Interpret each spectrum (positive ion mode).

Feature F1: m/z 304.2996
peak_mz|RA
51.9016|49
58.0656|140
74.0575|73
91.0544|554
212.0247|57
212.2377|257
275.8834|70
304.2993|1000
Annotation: Benzododecinium, CCCCCCCCCCCC[N+](C)(C)Cc1ccccc1 or a close isomer (C21H38N, [M]+). Likely class: Benzene and substituted derivatives. Elutes at 382 s.
Fragment ions: 58.0656 = C3H8N+; 91.0544 = C7H7+; 212.2377 = C14H30N+; 304.2993 = precursor
Ranked candidates for C21H38N [M]+: Benzododecinium, CCCCCCCCCCCC[N+](C)(C)Cc1ccccc1 (0.95); not listed (0.05)

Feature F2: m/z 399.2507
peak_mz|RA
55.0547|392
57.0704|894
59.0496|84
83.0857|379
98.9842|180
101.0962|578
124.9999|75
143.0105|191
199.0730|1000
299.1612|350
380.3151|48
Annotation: Best structure, with high confidence: Tri(butoxyethyl)phosphate, CCCCOCCOP(=O)(OCCOCCCC)OCCOCCCC (C18H39O7P, [M+H]+). Likely class: Organic phosphoric acids and derivatives. Elutes at 391 s.
Fragment ions: 55.0547 = C4H7+; 57.0704 = C4H9+; 59.0496 = C3H7O+; 83.0857 = C6H11+; 98.9842 = H4O4P+; 101.0962 = C6H13O+; 124.9999 = C2H6O4P+; 143.0105 = C2H8O5P+; 199.0730 = C6H16O5P+; 299.1612 = C12H28O6P+
Ranked candidates for C18H39O7P [M+H]+: Tri(butoxyethyl)phosphate, CCCCOCCOP(=O)(OCCOCCCC)OCCOCCCC (0.97); not listed (0.03)

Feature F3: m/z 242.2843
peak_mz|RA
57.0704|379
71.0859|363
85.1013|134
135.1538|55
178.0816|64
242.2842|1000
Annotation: Ion formula C16H36N+; adduct and structure open. Likely class: Organonitrogen compounds. Elutes at 397 s.
Fragment ions: 57.0704 = C4H9+; 71.0859 = C5H11+; 85.1013 = C6H13+; 242.2842 = precursor

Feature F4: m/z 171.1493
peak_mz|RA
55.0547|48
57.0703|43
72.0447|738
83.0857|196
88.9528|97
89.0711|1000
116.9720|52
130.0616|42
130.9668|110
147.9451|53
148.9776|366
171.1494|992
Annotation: Likely formula C9H18N2O ([M+H]+, ion C9H19N2O+). Elutes at 407 s.
Fragment ions: 55.0547 = C4H7+; 57.0703 = C4H9+; 72.0447 = C3H6NO+; 83.0857 = C6H11+; 89.0711 = C3H9N2O+; 171.1494 = precursor
Ranked candidates for C9H18N2O [M+H]+: 3-Cyclohexyl-1,1-dimethylurea, CN(C)C(=O)NC1CCCCC1 (0.46); not listed (0.54)

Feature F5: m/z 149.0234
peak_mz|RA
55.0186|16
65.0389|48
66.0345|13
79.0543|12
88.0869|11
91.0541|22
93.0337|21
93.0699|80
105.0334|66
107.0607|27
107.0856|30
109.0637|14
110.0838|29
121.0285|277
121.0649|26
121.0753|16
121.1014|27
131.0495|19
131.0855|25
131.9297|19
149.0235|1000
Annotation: Ion formula C8H5O3+; adduct and structure open. Elutes at 418 s.
Fragment ions: 65.0389 = C5H5+; 93.0337 = C6H5O+; 105.0334 = C7H5O+; 121.0285 = C7H5O2+; 149.0235 = precursor

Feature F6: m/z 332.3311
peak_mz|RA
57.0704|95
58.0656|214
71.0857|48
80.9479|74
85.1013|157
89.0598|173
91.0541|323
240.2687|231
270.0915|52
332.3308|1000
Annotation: Benzyl-dimethyl-tetradecylammonium, CCCCCCCCCCCCCC[N+](C)(C)Cc1ccccc1 or a close isomer (C23H42N, [M]+). Likely class: Benzene and substituted derivatives. Elutes at 433 s.
Fragment ions: 57.0704 = C4H9+; 58.0656 = C3H8N+; 71.0857 = C5H11+; 85.1013 = C6H13+; 91.0541 = C7H7+; 240.2687 = C16H34N+; 332.3308 = precursor
Ranked candidates for C23H42N [M]+: Benzyl-dimethyl-tetradecylammonium, CCCCCCCCCCCCCC[N+](C)(C)Cc1ccccc1 (0.95); not listed (0.05)

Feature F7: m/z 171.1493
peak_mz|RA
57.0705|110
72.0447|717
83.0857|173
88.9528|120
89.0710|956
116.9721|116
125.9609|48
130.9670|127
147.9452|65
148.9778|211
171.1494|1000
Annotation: Likely formula C9H18N2O ([M+H]+, ion C9H19N2O+). Elutes at 438 s.
Fragment ions: 57.0705 = C4H9+; 72.0447 = C3H6NO+; 83.0857 = C6H11+; 89.0710 = C3H9N2O+; 171.1494 = precursor
Ranked candidates for C9H18N2O [M+H]+: 3-Cyclohexyl-1,1-dimethylurea, CN(C)C(=O)NC1CCCCC1 (0.46); not listed (0.54)

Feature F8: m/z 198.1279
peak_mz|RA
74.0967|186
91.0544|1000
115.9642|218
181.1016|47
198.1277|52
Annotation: Ion formula C14H16N+; adduct and structure open. Likely class: Benzene and substituted derivatives. Elutes at 440 s.
Fragment ions: 91.0544 = C7H7+; 181.1016 = C14H13+; 198.1277 = precursor

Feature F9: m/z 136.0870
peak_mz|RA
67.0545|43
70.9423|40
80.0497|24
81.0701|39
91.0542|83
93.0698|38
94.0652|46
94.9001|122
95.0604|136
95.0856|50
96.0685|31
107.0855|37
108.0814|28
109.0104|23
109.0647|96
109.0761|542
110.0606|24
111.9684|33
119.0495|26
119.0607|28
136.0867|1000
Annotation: Ion formula C7H10N3+; adduct and structure open. Elutes at 450 s.
Fragment ions: 67.0545 = C5H7+; 80.0497 = C5H6N+; 81.0701 = C6H9+; 94.0652 = C6H8N+; 95.0604 = C5H7N2+; 109.0761 = C6H9N2+; 119.0607 = C7H7N2+; 136.0867 = precursor

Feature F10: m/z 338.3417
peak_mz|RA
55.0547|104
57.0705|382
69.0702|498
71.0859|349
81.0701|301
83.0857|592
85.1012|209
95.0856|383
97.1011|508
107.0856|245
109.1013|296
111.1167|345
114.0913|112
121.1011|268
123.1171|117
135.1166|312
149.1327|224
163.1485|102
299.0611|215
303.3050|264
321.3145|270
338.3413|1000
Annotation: C22H43NO, seen as [M+H]+: FA 22:1 amide. The chain is known only by its carbons and double bonds. Belongs to fatty acid amide. Elutes at 452 s.
Fragment ions: 55.0547 = C4H7+; 57.0705 = C4H9+; 69.0702 = C5H9+; 71.0859 = C5H11+; 81.0701 = C6H9+; 83.0857 = C6H11+; 85.1012 = C6H13+; 95.0856 = C7H11+; 97.1011 = C7H13+; 107.0856 = C8H11+; 109.1013 = C8H13+; 111.1167 = C8H15+; 114.0913 = C6H12NO+; 121.1011 = C9H13+; 123.1171 = C9H15+; 135.1166 = C10H15+; 149.1327 = C11H17+; 163.1485 = C12H19+; 303.3050 = C22H39+; 321.3145 = C22H41O+; 338.3413 = precursor

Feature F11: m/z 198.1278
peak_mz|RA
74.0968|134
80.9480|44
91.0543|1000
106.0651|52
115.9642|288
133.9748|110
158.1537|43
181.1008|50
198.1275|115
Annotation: Ion formula C14H16N+; adduct and structure open. Likely class: Benzene and substituted derivatives. Elutes at 472 s.
Fragment ions: 91.0543 = C7H7+; 106.0651 = C7H8N+; 181.1008 = C14H13+; 198.1275 = precursor

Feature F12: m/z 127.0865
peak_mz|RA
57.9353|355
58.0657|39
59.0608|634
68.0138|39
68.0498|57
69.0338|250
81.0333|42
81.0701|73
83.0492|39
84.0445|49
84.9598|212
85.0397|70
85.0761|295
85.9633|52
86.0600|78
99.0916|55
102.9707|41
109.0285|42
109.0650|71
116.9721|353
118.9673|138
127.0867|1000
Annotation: Likely formula C6H10N2O ([M+H]+, ion C6H11N2O+). Elutes at 478 s.
Fragment ions: 58.0657 = C3H8N+; 59.0608 = C2H7N2+; 68.0138 = C3H2NO+; 68.0498 = C4H6N+; 69.0338 = C4H5O+; 81.0333 = C5H5O+; 83.0492 = C5H7O+; 84.0445 = C4H6NO+; 85.0397 = C3H5N2O+; 85.0761 = C4H9N2+; 86.0600 = C4H8NO+; 99.0916 = C5H11N2+; 127.0867 = precursor
Ranked candidates for C6H10N2O [M+H]+: 2,4-dimethyl-4,5-dihydro-1H-pyrimidin-6-one, CC1=NC(C)CC(=O)N1 (0.15); not listed (0.85)

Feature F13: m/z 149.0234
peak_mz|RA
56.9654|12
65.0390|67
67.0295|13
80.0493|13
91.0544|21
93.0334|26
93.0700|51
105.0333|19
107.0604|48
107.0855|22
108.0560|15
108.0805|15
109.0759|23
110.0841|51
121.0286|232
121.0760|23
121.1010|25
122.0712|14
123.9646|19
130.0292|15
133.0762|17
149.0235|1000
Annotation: Ion formula C8H5O3+; adduct and structure open. Elutes at 479 s.
Fragment ions: 65.0390 = C5H5+; 93.0334 = C6H5O+; 105.0333 = C7H5O+; 121.0286 = C7H5O2+; 149.0235 = precursor

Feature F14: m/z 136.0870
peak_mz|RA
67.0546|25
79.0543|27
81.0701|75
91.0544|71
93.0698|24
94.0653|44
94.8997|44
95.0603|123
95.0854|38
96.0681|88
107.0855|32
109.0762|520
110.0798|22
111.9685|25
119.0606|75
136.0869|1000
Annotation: Ion formula C7H10N3+; adduct and structure open. Elutes at 482 s.
Fragment ions: 67.0546 = C5H7+; 79.0543 = C6H7+; 81.0701 = C6H9+; 94.0653 = C6H8N+; 95.0603 = C5H7N2+; 109.0762 = C6H9N2+; 119.0606 = C7H7N2+; 136.0869 = precursor

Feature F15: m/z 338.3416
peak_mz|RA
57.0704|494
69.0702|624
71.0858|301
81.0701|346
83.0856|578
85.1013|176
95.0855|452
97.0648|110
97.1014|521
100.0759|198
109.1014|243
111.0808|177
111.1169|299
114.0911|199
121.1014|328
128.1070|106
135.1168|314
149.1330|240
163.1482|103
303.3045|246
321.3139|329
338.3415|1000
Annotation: Lipid FA 22:1 amide (C22H43NO, [M+H]+), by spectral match. Compound class: fatty acid amide. Elutes at 483 s.
Fragment ions: 57.0704 = C4H9+; 69.0702 = C5H9+; 71.0858 = C5H11+; 81.0701 = C6H9+; 83.0856 = C6H11+; 85.1013 = C6H13+; 95.0855 = C7H11+; 97.0648 = C6H9O+; 97.1014 = C7H13+; 100.0759 = C5H10NO+; 109.1014 = C8H13+; 111.0808 = C7H11O+; 111.1169 = C8H15+; 114.0911 = C6H12NO+; 121.1014 = C9H13+; 128.1070 = C7H14NO+; 135.1168 = C10H15+; 149.1330 = C11H17+; 163.1482 = C12H19+; 303.3045 = C22H39+; 321.3139 = C22H41O+; 338.3415 = precursor

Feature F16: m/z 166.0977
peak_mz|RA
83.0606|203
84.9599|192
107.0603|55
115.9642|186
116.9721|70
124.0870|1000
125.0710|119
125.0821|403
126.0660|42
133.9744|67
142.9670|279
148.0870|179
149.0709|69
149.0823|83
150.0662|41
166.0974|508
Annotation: Likely formula C8H11N3O ([M+H]+, ion C8H12N3O+). Elutes at 507 s.
Fragment ions: 83.0606 = C4H7N2+; 107.0603 = C6H7N2+; 124.0870 = C6H10N3+; 125.0710 = C6H9N2O+; 126.0660 = C5H8N3O+; 148.0870 = C8H10N3+; 149.0709 = C8H9N2O+; 150.0662 = C7H8N3O+; 166.0974 = precursor

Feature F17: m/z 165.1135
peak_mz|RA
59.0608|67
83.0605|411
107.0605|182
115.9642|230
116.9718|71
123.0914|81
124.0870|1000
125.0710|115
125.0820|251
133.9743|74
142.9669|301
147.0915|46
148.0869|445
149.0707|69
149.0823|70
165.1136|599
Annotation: Ion formula C8H13N4+; adduct and structure open. Elutes at 510 s.
Fragment ions: 59.0608 = C2H7N2+; 83.0605 = C4H7N2+; 107.0605 = C6H7N2+; 123.0914 = C7H11N2+; 124.0870 = C6H10N3+; 125.0820 = C5H9N4+; 148.0869 = C8H10N3+; 149.0823 = C7H9N4+; 165.1136 = precursor

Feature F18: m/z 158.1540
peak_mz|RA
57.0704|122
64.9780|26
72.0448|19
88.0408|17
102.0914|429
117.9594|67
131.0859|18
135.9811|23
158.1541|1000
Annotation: Likely formula C9H19NO ([M+H]+, ion C9H20NO+). Elutes at 527 s.
Fragment ions: 57.0704 = C4H9+; 72.0448 = C3H6NO+; 102.0914 = C5H12NO+; 158.1541 = precursor

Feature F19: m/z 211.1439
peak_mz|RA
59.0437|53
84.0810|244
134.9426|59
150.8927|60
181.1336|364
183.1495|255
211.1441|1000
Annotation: Ion formula C11H19N2O2+; adduct and structure open. Elutes at 530 s.
Fragment ions: 84.0810 = C5H10N+; 181.1336 = C10H17N2O+; 183.1495 = C10H19N2O+; 211.1441 = precursor
Ranked candidates for C11H18N2O2 [M+H]+: CC(C)C1N=C(O)C2(C)CCCN2C1=O (0.12); not listed (0.88)

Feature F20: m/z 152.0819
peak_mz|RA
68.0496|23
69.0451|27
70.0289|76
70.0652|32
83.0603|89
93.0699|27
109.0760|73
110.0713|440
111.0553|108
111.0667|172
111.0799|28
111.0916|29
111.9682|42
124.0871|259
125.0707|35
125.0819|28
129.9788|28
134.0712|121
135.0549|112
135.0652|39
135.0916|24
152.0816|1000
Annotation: Ion formula C7H10N3O+; adduct and structure open. Elutes at 531 s.
Fragment ions: 68.0496 = C4H6N+; 69.0451 = C3H5N2+; 70.0289 = C3H4NO+; 70.0652 = C4H8N+; 83.0603 = C4H7N2+; 109.0760 = C6H9N2+; 110.0713 = C5H8N3+; 111.0553 = C5H7N2O+; 124.0871 = C6H10N3+; 125.0707 = C6H9N2O+; 134.0712 = C7H8N3+; 135.0549 = C7H7N2O+; 152.0816 = precursor
Ranked candidates for C7H11N3O2 [M+H-H2O]+: 3-amino-4-(1H-imidazol-5-yl)butanoic acid, NC(CC(=O)O)Cc1cnc[nH]1 (0.30); 1-Methyl-L-histidine, Cn1cnc(CC(N)C(=O)O)c1 (0.04); not listed (0.66)

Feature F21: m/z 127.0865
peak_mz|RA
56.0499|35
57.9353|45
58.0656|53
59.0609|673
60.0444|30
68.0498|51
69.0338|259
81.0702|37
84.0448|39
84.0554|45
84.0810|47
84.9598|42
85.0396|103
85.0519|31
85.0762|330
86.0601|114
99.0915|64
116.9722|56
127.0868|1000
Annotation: Likely formula C6H10N2O ([M+H]+, ion C6H11N2O+). Elutes at 538 s.
Fragment ions: 56.0499 = C3H6N+; 58.0656 = C3H8N+; 59.0609 = C2H7N2+; 60.0444 = C2H6NO+; 68.0498 = C4H6N+; 69.0338 = C4H5O+; 84.0448 = C4H6NO+; 84.0810 = C5H10N+; 85.0396 = C3H5N2O+; 85.0762 = C4H9N2+; 86.0601 = C4H8NO+; 99.0915 = C5H11N2+; 127.0868 = precursor
Ranked candidates for C6H10N2O [M+H]+: 2,4-dimethyl-4,5-dihydro-1H-pyrimidin-6-one, CC1=NC(C)CC(=O)N1 (0.45); 2-methyl-1,4,5,6-tetrahydro-1,3-diazepin-7-one, CC1=NCCCC(=O)N1 (0.06); not listed (0.49)

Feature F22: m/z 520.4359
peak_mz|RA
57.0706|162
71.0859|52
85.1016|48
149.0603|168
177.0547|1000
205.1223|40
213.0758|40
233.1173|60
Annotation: Likely formula C32H54O4 ([M+NH4]+, ion C32H58NO4+). Elutes at 540 s.
Fragment ions: 57.0706 = C4H9+; 71.0859 = C5H11+; 85.1016 = C6H13+; 149.0603 = C9H9O2+; 177.0547 = C10H9O3+; 205.1223 = C13H17O2+; 233.1173 = C14H17O3+

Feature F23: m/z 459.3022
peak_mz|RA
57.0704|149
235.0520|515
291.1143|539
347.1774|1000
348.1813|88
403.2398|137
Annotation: Likely formula C28H43O3P ([M+H]+, ion C28H44O3P+). Likely class: Benzene and substituted derivatives. Elutes at 549 s.
Fragment ions: 57.0704 = C4H9+; 235.0520 = C12H12O3P+; 291.1143 = C16H20O3P+; 347.1774 = C20H28O3P+; 403.2398 = C24H36O3P+
Ranked candidates for C28H43O3P [M+H]+: bis(2,4-ditert-butylphenyl) hydrogen phosphite, CC(C)(C)c1ccc(OP(O)Oc2ccc(C(C)(C)C)cc2C(C)(C)C)c(C(C)(C)C)c1 (0.49); bis(3,5-ditert-butylphenyl) hydrogen phosphite, CC(C)(C)c1cc(OP(O)Oc2cc(C(C)(C)C)cc(C(C)(C)C)c2)cc(C(C)(C)C)c1 (0.03); bis(3,4-ditert-butylphenyl) hydrogen phosphite, CC(C)(C)c1ccc(OP(O)Oc2ccc(C(C)(C)C)c(C(C)(C)C)c2)cc1C(C)(C)C (0.03); not listed (0.45)

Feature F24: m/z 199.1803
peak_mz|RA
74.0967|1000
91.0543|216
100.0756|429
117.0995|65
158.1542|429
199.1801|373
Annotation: Ion formula C11H23N2O+; adduct and structure open. Likely class: Organic carbonic acids and derivatives. Elutes at 550 s.
Fragment ions: 74.0967 = C4H12N+; 91.0543 = C7H7+; 100.0756 = C5H10NO+; 158.1542 = C9H20NO+; 199.1801 = precursor

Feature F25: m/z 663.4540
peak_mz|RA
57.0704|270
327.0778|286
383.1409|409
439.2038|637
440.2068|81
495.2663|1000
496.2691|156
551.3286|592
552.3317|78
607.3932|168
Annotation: C42H63O4P, [M+H]+: Tris(2,4-di-tert-butylphenyl)phosphate or an isomer (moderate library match). CC(C)(C)c1ccc(OP(=O)(Oc2ccc(C(C)(C)C)cc2C(C)(C)C)Oc2ccc(C(C)(C)C)cc2C(C)(C)C)c(C(C)(C)C)c1. (Organic phosphoric acids and derivatives). Elutes at 553 s.
Fragment ions: 327.0778 = C18H16O4P+; 383.1409 = C22H24O4P+; 439.2038 = C26H32O4P+; 495.2663 = C30H40O4P+; 551.3286 = C34H48O4P+; 607.3932 = C38H56O4P+

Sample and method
Acquired on: Q Exactive
Run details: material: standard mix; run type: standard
Title: SEED - Saliva Dataset
Tags: saliva, human, SEED
Accession: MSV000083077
